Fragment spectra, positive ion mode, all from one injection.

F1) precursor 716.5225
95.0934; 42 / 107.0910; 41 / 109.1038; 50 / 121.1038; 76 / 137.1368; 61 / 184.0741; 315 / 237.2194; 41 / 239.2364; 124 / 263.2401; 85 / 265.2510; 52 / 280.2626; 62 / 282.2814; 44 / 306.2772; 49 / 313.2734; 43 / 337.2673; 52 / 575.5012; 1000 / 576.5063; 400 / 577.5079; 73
Ion formula C39H75NO8P+; adduct and structure open. Likely class: Glycerophospholipids. (p = 1.00). Elutes at 8.1 min.
Annotated peaks: 313.2734 C19H37O3+; 282.2814 C18H36NO+; 263.2401 C18H31O+; 184.0741 C5H15NO4P+

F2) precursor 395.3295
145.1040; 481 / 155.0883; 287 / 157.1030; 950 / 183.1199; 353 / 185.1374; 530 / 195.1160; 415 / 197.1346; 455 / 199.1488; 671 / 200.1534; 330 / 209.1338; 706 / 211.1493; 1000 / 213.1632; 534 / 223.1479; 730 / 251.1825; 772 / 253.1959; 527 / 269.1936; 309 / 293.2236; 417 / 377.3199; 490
Ion formula C28H43O+; adduct and structure open. This ion alone may not settle the call. (p = 0.90). Elutes at 8.1 min.
Annotated peaks: 377.3199 C28H41+ (H2O lost); 253.1959 C19H25+; 223.1479 C17H19+; 211.1493 C16H19+; 209.1338 C16H17+; 199.1488 C15H19+; 197.1346 C15H17+; 157.1030 C12H13+

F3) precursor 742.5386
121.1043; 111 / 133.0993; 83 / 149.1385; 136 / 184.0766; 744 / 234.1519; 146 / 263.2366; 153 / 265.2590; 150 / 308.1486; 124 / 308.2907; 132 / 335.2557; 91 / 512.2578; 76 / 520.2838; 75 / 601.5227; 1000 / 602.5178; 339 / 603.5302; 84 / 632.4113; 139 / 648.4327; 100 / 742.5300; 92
Ion formula C41H77NO8P+; adduct and structure open. (p = 1.00). Elutes at 9.3 min.
Annotated peaks: 602.5178 C38H68NO4+; 601.5227 C39H69O4+; 263.2366 C18H31O+; 184.0766 C12H10NO+

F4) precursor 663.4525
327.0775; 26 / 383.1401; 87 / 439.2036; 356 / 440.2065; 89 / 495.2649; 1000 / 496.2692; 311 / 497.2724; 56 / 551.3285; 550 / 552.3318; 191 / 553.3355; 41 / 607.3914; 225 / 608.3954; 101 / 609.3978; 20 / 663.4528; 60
[M+H]+ of Tris(2,4-di-tert-butylphenyl)phosphate (C42H63O4P); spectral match. CC(C)(C)c1ccc(OP(=O)(Oc2ccc(C(C)(C)C)cc2C(C)(C)C)Oc2ccc(C(C)(C)C)cc2C(C)(C)C)c(C(C)(C)C)c1. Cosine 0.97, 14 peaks. Elutes at 10.2 min.
Annotated peaks: 663.4528 precursor; 607.3914 C38H56O4P+ (C4H8 lost); 551.3285 C34H48O4P+; 439.2036 C26H32O4P+; 383.1401 C22H24O4P+

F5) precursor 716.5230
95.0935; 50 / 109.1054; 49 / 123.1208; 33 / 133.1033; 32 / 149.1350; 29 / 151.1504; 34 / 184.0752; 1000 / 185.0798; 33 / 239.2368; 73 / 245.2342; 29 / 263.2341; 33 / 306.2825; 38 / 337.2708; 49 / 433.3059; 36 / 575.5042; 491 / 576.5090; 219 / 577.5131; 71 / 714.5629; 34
Ion formula C39H75NO8P+; adduct and structure open. Likely class: Glycerophospholipids. (p = 1.00). Elutes at 8.6 min.
Annotated peaks: 575.5042 C37H67O4+; 239.2368 C16H31O+; 184.0752 C5H15NO4P+

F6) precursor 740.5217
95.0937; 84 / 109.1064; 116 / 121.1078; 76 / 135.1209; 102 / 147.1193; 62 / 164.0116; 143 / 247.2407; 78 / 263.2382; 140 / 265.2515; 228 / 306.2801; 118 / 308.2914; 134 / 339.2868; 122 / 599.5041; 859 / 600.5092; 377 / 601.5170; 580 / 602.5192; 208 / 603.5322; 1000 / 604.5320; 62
Fragments are those of a phosphatidylethanolamine. Mass fits PE 36:4, C41H74NO8P, as [M+H]+. Elutes at 12.2 min.
Annotated peaks: 604.5320 C38H70NO4+; 599.5041 C39H67O4+; 306.2801 C20H36NO+; 263.2382 C18H31O+; 164.0116 C4H7NO4P+

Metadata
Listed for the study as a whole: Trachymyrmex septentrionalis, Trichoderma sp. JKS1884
Instrument: maXis
Time: day 4
Material: ants
Extract: dichloromethane:methanol 2:1
Treatment: PBS control
Project: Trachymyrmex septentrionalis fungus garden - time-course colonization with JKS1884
